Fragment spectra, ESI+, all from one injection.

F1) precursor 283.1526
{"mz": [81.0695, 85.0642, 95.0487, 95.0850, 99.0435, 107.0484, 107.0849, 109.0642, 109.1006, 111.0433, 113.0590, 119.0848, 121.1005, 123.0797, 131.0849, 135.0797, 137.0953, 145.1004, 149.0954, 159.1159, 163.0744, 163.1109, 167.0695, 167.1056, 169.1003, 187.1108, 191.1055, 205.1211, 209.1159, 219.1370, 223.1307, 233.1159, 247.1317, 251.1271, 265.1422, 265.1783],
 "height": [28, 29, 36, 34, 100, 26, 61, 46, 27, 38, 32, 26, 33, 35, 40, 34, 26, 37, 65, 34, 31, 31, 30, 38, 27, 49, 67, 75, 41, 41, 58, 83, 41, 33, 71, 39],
 "ion": ["C6H9+", "C5H9O+", "C6H7O+", "C7H11+", "C5H7O2+", "C7H7O+", "C8H11+", "C7H9O+", "C8H13+", "C6H7O2+", "C6H9O2+", "C9H11+", "C9H13+", "C8H11O+", "C10H11+", "C9H11O+", "C9H13O+", "C11H13+", "C10H13O+", "C12H15+", "C10H11O2+", "C11H15O+", "C9H11O3+", "C10H15O2+", "C13H13+", "C13H15O+ (C2H8O4 lost)", "C12H15O2+ (C3H8O3 lost)", "C13H17O2+ (C2H6O3 lost)", "C12H17O3+ (C3H6O2 lost)", "C14H19O2+ (CH2O2 + H2O lost)", "C13H19O3+ (C2H4O2 lost)", "C14H17O3+ (CH6O2 lost)", "C15H19O3+ (2 H2O lost)", "C14H19O4+ (CH4O lost)", "C15H21O4+ (H2O lost)", ""]}
Call: C15H23O5+; most likely C15H22O5 as [M+H]+. No structure assigned. Retention 6.0 min.
Structure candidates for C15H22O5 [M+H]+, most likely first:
  14% artemisinin, CC1CCC2C(C)C(=O)OC3OC4(C)CCC1C32OO4
  9% CC1CCC2C(C)(C=O)OC3OC4(C)CCC1C32OO4
  6% CC1CCC2C3(COC4OC5(C)CCC1C42OO5)CO3
  3% COC1=CC(=O)OC(CCC2CCC3OCOC3C2)C1
  68% other

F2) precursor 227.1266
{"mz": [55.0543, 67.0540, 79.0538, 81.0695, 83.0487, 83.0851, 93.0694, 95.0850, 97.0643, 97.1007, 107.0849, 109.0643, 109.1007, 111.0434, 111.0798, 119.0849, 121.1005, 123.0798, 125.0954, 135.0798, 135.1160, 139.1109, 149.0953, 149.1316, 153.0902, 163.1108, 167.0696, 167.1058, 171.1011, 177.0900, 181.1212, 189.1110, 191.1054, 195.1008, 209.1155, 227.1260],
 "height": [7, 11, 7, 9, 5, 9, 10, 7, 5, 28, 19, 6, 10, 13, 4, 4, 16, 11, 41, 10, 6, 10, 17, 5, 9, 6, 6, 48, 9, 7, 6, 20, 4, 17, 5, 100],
 "ion": ["C4H7+", "C5H7+", "C6H7+", "C6H9+", "C5H7O+", "C6H11+", "C7H9+", "C7H11+", "C6H9O+", "C7H13+", "C8H11+", "C7H9O+", "C8H13+", "C6H7O2+", "C7H11O+", "C9H11+", "C9H13+", "C8H11O+", "C8H13O+", "C9H11O+ (C3H8O3 lost)", "C10H15+ (C2H4O4 lost)", "C9H15O+ (C3H4O3 lost)", "C10H13O+ (C2H6O3 lost)", "C11H17+ (CH2O4 lost)", "C9H13O2+ (C3H6O2 lost)", "C11H15O+ (CH2O2 + H2O lost)", "C9H11O3+ (C3H8O lost)", "C10H15O2+ (C2H4O2 lost)", "C9H15O3+ (C3H4O lost)", "C11H13O2+ (CH6O2 lost)", "C11H17O2+ (CH2O2 lost)", "C9H17O4+ (C3H2 lost)", "C12H15O2+ (2 H2O lost)", "C11H15O3+ (CH4O lost)", "C12H17O3+ (H2O lost)", "C12H19O4+ precursor"]}
Call: The ion is C12H19O4+. Retention 6.0 min.

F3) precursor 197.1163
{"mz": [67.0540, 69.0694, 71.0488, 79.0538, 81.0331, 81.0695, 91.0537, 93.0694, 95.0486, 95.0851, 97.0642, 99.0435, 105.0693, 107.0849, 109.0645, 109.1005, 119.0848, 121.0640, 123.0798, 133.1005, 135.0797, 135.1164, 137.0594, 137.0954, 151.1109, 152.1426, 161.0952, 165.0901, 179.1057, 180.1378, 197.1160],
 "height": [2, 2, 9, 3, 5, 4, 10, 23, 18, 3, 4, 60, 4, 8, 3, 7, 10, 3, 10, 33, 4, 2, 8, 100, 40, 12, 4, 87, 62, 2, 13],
 "ion": ["", "", "C4H7O+", "", "C5H5O+", "C6H9+", "C7H7+", "C7H9+", "C6H7O+", "", "", "C5H7O2+ (C6H10O lost)", "C8H9+ (C3H8O3 lost)", "C8H11+ (C3H6O3 lost)", "", "C8H13+ (C3H4O3 lost)", "C9H11+ (C2H6O3 lost)", "", "C8H11O+ (C3H6O2 lost)", "C10H13+ (CH2O2 + H2O lost)", "", "", "C8H9O2+ (C3H8O lost)", "C9H13O+ (C2H4O2 lost)", "C10H15O+ (CH2O2 lost)", "", "C11H13O+ (2 H2O lost)", "C10H13O2+ (CH4O lost)", "C11H15O2+ (H2O lost)", "", "C11H17O3+ precursor"]}
Call: The ion is C11H17O3+. Retention 6.0 min.

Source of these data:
Listed for the study as a whole: environmental samples, Synechococcus
Mass spectrometer: Q Exactive Plus
Preparation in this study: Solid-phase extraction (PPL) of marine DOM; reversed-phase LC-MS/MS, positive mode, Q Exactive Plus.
Method: positive mode MS2, Q Exactive Plus
Material: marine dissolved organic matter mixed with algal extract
Data set: DOM Inter-Laboratory-LCMS-2021-Lab030
Repository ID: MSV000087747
